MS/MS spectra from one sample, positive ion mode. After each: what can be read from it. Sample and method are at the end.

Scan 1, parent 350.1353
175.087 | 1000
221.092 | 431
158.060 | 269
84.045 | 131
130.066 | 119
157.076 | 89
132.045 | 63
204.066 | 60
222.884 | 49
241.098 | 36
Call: Likely formula C16H19N3O6 ([M+H]+, ion C16H20N3O6+). Likely class: Carboxylic acids and derivatives. Estimated probability 0.95. Eluted at 251 s.
Structure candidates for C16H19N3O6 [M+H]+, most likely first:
NC(CCC(=O)NC(CC1C(=O)Nc2ccccc21)C(=O)O)C(=O)O (in silico) 0.14
not listed 0.86
Assigned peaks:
84.045 = C4H6NO+
130.066 = C9H8N+
132.045 = C8H6NO+
157.076 = C10H9N2+
158.060 = C10H8NO+
175.087 = C10H11N2O+
204.066 = C11H10NO3+
221.092 = C11H13N2O3+

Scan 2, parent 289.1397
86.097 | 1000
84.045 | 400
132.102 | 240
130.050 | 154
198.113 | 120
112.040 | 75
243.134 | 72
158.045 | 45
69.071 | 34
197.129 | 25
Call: Likely formula C12H20N2O6 ([M+H]+, ion C12H21N2O6+). Likely class: Carboxylic acids and derivatives. Estimated probability 0.99. Eluted at 254 s.
Assigned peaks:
84.045 = C4H6NO+
86.097 = C5H12N+
112.040 = C5H6NO2+
130.050 = C5H8NO3+
132.102 = C6H14NO2+
158.045 = C6H8NO4+
198.113 = C10H16NO3+

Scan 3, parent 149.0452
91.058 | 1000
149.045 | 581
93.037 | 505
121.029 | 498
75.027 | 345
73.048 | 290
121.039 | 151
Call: Unknown. Eluted at 255 s.

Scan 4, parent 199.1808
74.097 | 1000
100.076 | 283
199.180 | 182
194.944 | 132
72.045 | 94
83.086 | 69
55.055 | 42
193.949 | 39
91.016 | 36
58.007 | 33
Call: Likely formula C11H22N2O ([M+H]+, ion C11H23N2O+). Likely class: Organic carbonic acids and derivatives. Estimated probability 0.95. Eluted at 255 s.
Structure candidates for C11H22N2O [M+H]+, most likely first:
3-cyclohexyl-1,1-diethylurea, CCN(CC)C(=O)NC1CCCCC1 0.20
not listed 0.80
Assigned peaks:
55.055 = C4H7+
72.045 = C3H6NO+
74.097 = C4H12N+
83.086 = C6H11+
100.076 = C5H10NO+
199.180 = C11H23N2O+ (precursor)

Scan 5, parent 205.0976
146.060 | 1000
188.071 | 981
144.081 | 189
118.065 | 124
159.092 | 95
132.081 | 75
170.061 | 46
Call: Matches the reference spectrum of Tryptophan. Formula C11H12N2O2, ion [M+H]+, structure NC(Cc1c[nH]c2ccccc12)C(=O)O. Ambiguous: O=C(O)CNCc1c[nH]c2ccccc12 fits too. (Organoheterocyclic compounds > Indoles and derivatives). Eluted at 257 s.
Assigned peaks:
118.065 = C8H8N+
132.081 = C9H10N+
144.081 = C10H10N+
146.060 = C9H8NO+
159.092 = C10H11N2+
170.061 = C11H8NO+
188.071 = C11H10NO2+

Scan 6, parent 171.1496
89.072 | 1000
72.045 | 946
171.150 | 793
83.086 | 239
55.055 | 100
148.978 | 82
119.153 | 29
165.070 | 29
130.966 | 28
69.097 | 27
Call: Likely formula C9H18N2O ([M+H]+, ion C9H19N2O+). Estimated probability 0.90. Eluted at 258 s.
Structure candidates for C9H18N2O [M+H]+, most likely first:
3-Cyclohexyl-1,1-dimethylurea, CN(C)C(=O)NC1CCCCC1 0.28
not listed 0.72
Assigned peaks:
55.055 = C4H7+
72.045 = C3H6NO+
83.086 = C6H11+
89.072 = C3H9N2O+
171.150 = C9H19N2O+ (precursor)

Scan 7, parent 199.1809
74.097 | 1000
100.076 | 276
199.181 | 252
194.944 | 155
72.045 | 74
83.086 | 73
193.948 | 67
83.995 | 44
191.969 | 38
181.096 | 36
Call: Likely formula C11H22N2O ([M+H]+, ion C11H23N2O+). Estimated probability 0.94. Eluted at 261 s.
Structure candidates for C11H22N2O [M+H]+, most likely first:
3-cyclohexyl-1,1-diethylurea, CCN(CC)C(=O)NC1CCCCC1 0.20
not listed 0.80
Assigned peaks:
72.045 = C3H6NO+
74.097 = C4H12N+
83.086 = C6H11+
100.076 = C5H10NO+
199.181 = C11H23N2O+ (precursor)

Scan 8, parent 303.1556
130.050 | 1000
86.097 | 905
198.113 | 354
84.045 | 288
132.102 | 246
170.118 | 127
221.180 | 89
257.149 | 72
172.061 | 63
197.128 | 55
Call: Likely formula C13H22N2O6 ([M+H]+, ion C13H23N2O6+). Likely class: Carboxylic acids and derivatives. Estimated probability 0.99. Eluted at 261 s.
Structure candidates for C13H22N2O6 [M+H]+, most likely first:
CC(=O)NC(CCC(=O)NC(CC(C)C)C(=O)O)C(=O)O (in silico) 0.19
not listed 0.81
Assigned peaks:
84.045 = C4H6NO+
86.097 = C5H12N+
130.050 = C5H8NO3+
132.102 = C6H14NO2+
170.118 = C9H16NO2+
172.061 = C7H10NO4+
198.113 = C10H16NO3+

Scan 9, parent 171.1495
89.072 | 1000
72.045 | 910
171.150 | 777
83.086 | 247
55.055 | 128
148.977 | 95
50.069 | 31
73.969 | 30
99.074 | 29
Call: Likely formula C9H18N2O ([M+H]+, ion C9H19N2O+). Estimated probability 0.90. Eluted at 264 s.
Structure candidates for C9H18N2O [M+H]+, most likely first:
3-Cyclohexyl-1,1-dimethylurea, CN(C)C(=O)NC1CCCCC1 0.28
not listed 0.72
Assigned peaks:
55.055 = C4H7+
72.045 = C3H6NO+
83.086 = C6H11+
89.072 = C3H9N2O+
171.150 = C9H19N2O+ (precursor)

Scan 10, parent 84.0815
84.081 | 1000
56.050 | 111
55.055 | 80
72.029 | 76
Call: The ion is C5H10N+. Estimated probability 0.91. Eluted at 266 s.
Structure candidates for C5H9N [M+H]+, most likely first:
Pentanenitrile, CCCCC#N 0.13
2-methyl-1-azabicyclo[1.1.1]pentane, CC1C2CN1C2 0.08
1,2,3,6-Tetrahydropyridine, C1=CCNCC1 0.05
2-Methylbutyronitrile, CCC(C)C#N 0.04
1-methyl-1-azaspiro[2.2]pentane, CN1CC12CC2 0.03
not listed 0.67
Assigned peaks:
55.055 = C4H7+
56.050 = C3H6N+
84.081 = C5H10N+ (precursor)

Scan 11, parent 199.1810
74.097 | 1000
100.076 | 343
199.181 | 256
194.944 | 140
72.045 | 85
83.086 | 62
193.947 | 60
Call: Likely formula C11H22N2O ([M+H]+, ion C11H23N2O+). Likely class: Organic carbonic acids and derivatives. Estimated probability 0.95. Eluted at 267 s.
Structure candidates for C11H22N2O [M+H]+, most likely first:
3-cyclohexyl-1,1-diethylurea, CCN(CC)C(=O)NC1CCCCC1 0.20
not listed 0.80
Assigned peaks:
72.045 = C3H6NO+
74.097 = C4H12N+
83.086 = C6H11+
100.076 = C5H10NO+
199.181 = C11H23N2O+ (precursor)

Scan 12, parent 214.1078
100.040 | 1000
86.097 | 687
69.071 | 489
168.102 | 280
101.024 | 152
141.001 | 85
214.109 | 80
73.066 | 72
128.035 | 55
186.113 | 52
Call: The ion is C10H16NO4+. Likely class: Carboxylic acids and derivatives. Estimated probability 1.00. Eluted at 269 s.
Assigned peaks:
69.071 = C5H9+
73.066 = C4H9O+
86.097 = C5H12N+
100.040 = C4H6NO2+
101.024 = C4H5O3+
128.035 = C5H6NO3+
168.102 = C9H14NO2+
186.113 = C9H16NO3+
214.109 = C10H16NO4+ (precursor)

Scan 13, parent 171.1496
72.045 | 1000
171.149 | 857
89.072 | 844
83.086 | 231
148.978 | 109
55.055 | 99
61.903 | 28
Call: Likely formula C9H18N2O ([M+H]+, ion C9H19N2O+). Estimated probability 0.91. Eluted at 270 s.
Structure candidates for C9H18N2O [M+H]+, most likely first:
3-Cyclohexyl-1,1-dimethylurea, CN(C)C(=O)NC1CCCCC1 0.28
not listed 0.72
Assigned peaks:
55.055 = C4H7+
72.045 = C3H6NO+
83.086 = C6H11+
89.072 = C3H9N2O+
171.149 = C9H19N2O+ (precursor)

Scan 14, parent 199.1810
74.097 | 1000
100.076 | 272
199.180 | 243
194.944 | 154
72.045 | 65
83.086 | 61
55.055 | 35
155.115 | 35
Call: Likely formula C11H22N2O ([M+H]+, ion C11H23N2O+). Estimated probability 0.95. Eluted at 273 s.
Structure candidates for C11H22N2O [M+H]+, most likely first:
3-cyclohexyl-1,1-diethylurea, CCN(CC)C(=O)NC1CCCCC1 0.20
not listed 0.80
Assigned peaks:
72.045 = C3H6NO+
74.097 = C4H12N+
83.086 = C6H11+
100.076 = C5H10NO+
199.180 = C11H23N2O+ (precursor)

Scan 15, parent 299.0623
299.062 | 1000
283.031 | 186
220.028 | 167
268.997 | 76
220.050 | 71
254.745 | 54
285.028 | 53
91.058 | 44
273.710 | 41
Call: No annotation. Eluted at 274 s.

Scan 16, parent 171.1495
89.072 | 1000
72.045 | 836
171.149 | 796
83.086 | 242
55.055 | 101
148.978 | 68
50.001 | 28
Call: Likely formula C9H18N2O ([M+H]+, ion C9H19N2O+). Estimated probability 0.91. Eluted at 275 s.
Structure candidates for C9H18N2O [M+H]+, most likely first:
3-Cyclohexyl-1,1-dimethylurea, CN(C)C(=O)NC1CCCCC1 0.28
not listed 0.72
Assigned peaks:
55.055 = C4H7+
72.045 = C3H6NO+
83.086 = C6H11+
89.072 = C3H9N2O+
171.149 = C9H19N2O+ (precursor)

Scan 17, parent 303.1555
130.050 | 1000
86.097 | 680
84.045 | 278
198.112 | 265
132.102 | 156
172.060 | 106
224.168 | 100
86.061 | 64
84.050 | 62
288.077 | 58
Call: Likely formula C13H22N2O6 ([M+H]+, ion C13H23N2O6+). Likely class: Carboxylic acids and derivatives. Estimated probability 0.99. Eluted at 276 s.
Structure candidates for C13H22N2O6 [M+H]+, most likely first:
CC(=O)NC(CCC(=O)NC(CC(C)C)C(=O)O)C(=O)O (in silico) 0.19
not listed 0.81
Assigned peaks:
84.045 = C4H6NO+
86.061 = C4H8NO+
86.097 = C5H12N+
130.050 = C5H8NO3+
132.102 = C6H14NO2+
172.060 = C7H10NO4+

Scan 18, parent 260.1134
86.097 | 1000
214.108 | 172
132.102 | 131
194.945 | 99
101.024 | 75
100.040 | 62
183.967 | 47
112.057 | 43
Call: Likely formula C11H17NO6 ([M+H]+, ion C11H18NO6+). Likely class: Carboxylic acids and derivatives. Estimated probability 0.97. Eluted at 277 s.
Assigned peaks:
86.097 = C5H12N+
100.040 = C4H6NO2+
101.024 = C4H5O3+
132.102 = C6H14NO2+
214.108 = C10H16NO4+

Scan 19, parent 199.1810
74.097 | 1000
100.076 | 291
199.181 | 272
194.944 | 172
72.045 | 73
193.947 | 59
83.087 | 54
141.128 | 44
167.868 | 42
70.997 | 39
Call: Likely formula C11H22N2O ([M+H]+, ion C11H23N2O+). Likely class: Organic carbonic acids and derivatives. Estimated probability 0.94. Eluted at 278 s.
Structure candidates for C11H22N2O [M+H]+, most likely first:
3-cyclohexyl-1,1-diethylurea, CCN(CC)C(=O)NC1CCCCC1 0.20
not listed 0.80
Assigned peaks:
72.045 = C3H6NO+
74.097 = C4H12N+
83.087 = C6H11+
100.076 = C5H10NO+
141.128 = C9H17O+
199.181 = C11H23N2O+ (precursor)

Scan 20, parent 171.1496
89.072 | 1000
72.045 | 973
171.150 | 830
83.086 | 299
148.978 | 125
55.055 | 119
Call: Likely formula C9H18N2O ([M+H]+, ion C9H19N2O+). Estimated probability 0.91. Eluted at 280 s.
Structure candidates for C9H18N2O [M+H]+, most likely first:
3-Cyclohexyl-1,1-dimethylurea, CN(C)C(=O)NC1CCCCC1 0.28
not listed 0.72
Assigned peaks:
55.055 = C4H7+
72.045 = C3H6NO+
83.086 = C6H11+
89.072 = C3H9N2O+
171.150 = C9H19N2O+ (precursor)

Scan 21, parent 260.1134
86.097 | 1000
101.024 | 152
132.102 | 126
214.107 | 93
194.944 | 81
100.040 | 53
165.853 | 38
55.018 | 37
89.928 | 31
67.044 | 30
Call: Likely formula C11H17NO6 ([M+H]+, ion C11H18NO6+). Likely class: Carboxylic acids and derivatives. Estimated probability 0.98. Eluted at 283 s.
Assigned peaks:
86.097 = C5H12N+
100.040 = C4H6NO2+
101.024 = C4H5O3+
132.102 = C6H14NO2+

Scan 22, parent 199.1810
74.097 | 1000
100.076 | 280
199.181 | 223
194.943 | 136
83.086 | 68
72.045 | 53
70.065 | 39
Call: Likely formula C11H22N2O ([M+H]+, ion C11H23N2O+). Estimated probability 0.95. Eluted at 284 s.
Structure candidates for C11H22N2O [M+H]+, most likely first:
3-cyclohexyl-1,1-diethylurea, CCN(CC)C(=O)NC1CCCCC1 0.20
not listed 0.80
Assigned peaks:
72.045 = C3H6NO+
74.097 = C4H12N+
83.086 = C6H11+
100.076 = C5H10NO+
199.181 = C11H23N2O+ (precursor)

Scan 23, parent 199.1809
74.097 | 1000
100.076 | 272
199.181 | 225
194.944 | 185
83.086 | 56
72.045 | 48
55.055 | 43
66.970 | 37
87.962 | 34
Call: Likely formula C11H22N2O ([M+H]+, ion C11H23N2O+). Estimated probability 0.95. Eluted at 289 s.
Structure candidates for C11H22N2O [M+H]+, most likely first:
3-cyclohexyl-1,1-diethylurea, CCN(CC)C(=O)NC1CCCCC1 0.20
not listed 0.80
Assigned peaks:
55.055 = C4H7+
72.045 = C3H6NO+
74.097 = C4H12N+
83.086 = C6H11+
100.076 = C5H10NO+
199.181 = C11H23N2O+ (precursor)

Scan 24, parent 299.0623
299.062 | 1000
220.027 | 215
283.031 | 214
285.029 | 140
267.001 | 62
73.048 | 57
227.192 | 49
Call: No confident match or formula. Eluted at 290 s.

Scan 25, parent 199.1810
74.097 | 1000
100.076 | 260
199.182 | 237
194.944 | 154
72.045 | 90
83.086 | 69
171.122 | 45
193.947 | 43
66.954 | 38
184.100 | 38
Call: Likely formula C11H22N2O ([M+H]+, ion C11H23N2O+). Likely class: Organic carbonic acids and derivatives. Estimated probability 0.93. Eluted at 295 s.
Structure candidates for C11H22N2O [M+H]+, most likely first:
3-cyclohexyl-1,1-diethylurea, CCN(CC)C(=O)NC1CCCCC1 0.20
not listed 0.80
Assigned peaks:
72.045 = C3H6NO+
74.097 = C4H12N+
83.086 = C6H11+
100.076 = C5H10NO+
199.182 = C11H23N2O+ (precursor)

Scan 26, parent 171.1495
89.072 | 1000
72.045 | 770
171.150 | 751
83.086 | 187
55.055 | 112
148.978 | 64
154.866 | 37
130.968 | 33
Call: Likely formula C9H18N2O ([M+H]+, ion C9H19N2O+). Estimated probability 0.91. Eluted at 297 s.
Structure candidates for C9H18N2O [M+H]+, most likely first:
3-Cyclohexyl-1,1-dimethylurea, CN(C)C(=O)NC1CCCCC1 0.28
not listed 0.72
Assigned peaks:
55.055 = C4H7+
72.045 = C3H6NO+
83.086 = C6H11+
89.072 = C3H9N2O+
171.150 = C9H19N2O+ (precursor)

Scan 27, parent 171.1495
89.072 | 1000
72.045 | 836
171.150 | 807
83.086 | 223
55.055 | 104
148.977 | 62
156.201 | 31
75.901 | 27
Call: Likely formula C9H18N2O ([M+H]+, ion C9H19N2O+). Estimated probability 0.91. Eluted at 302 s.
Structure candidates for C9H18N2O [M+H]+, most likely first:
3-Cyclohexyl-1,1-dimethylurea, CN(C)C(=O)NC1CCCCC1 0.28
not listed 0.72
Assigned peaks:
55.055 = C4H7+
72.045 = C3H6NO+
83.086 = C6H11+
89.072 = C3H9N2O+
171.150 = C9H19N2O+ (precursor)

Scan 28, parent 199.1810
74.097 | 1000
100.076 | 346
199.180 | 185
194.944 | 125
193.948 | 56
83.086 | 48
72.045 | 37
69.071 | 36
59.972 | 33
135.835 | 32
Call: Likely formula C11H22N2O ([M+H]+, ion C11H23N2O+). Estimated probability 0.94. Eluted at 302 s.
Structure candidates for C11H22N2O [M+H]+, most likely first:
3-cyclohexyl-1,1-diethylurea, CCN(CC)C(=O)NC1CCCCC1 0.20
not listed 0.80
Assigned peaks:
74.097 = C4H12N+
83.086 = C6H11+
100.076 = C5H10NO+
199.180 = C11H23N2O+ (precursor)

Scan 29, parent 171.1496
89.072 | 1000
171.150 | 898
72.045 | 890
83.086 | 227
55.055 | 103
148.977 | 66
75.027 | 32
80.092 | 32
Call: Likely formula C9H18N2O ([M+H]+, ion C9H19N2O+). Estimated probability 0.91. Eluted at 308 s.
Structure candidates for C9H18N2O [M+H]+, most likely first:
3-Cyclohexyl-1,1-dimethylurea, CN(C)C(=O)NC1CCCCC1 0.28
not listed 0.72
Assigned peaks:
55.055 = C4H7+
72.045 = C3H6NO+
83.086 = C6H11+
89.072 = C3H9N2O+
171.150 = C9H19N2O+ (precursor)

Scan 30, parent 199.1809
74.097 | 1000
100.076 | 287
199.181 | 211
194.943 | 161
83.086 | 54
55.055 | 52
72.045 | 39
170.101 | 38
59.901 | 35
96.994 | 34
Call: Likely formula C11H22N2O ([M+H]+, ion C11H23N2O+). Likely class: Organic carbonic acids and derivatives. Estimated probability 0.95. Eluted at 308 s.
Structure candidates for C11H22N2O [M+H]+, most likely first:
3-cyclohexyl-1,1-diethylurea, CCN(CC)C(=O)NC1CCCCC1 0.20
not listed 0.80
Assigned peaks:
55.055 = C4H7+
74.097 = C4H12N+
83.086 = C6H11+
100.076 = C5H10NO+
199.181 = C11H23N2O+ (precursor)

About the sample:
Sample origin: Synechococcus elongatus
Acquired on: Q Exactive HF
Treatment: CutA protein flow injection
Extract: 80% methanol
Genotype: wild type
Data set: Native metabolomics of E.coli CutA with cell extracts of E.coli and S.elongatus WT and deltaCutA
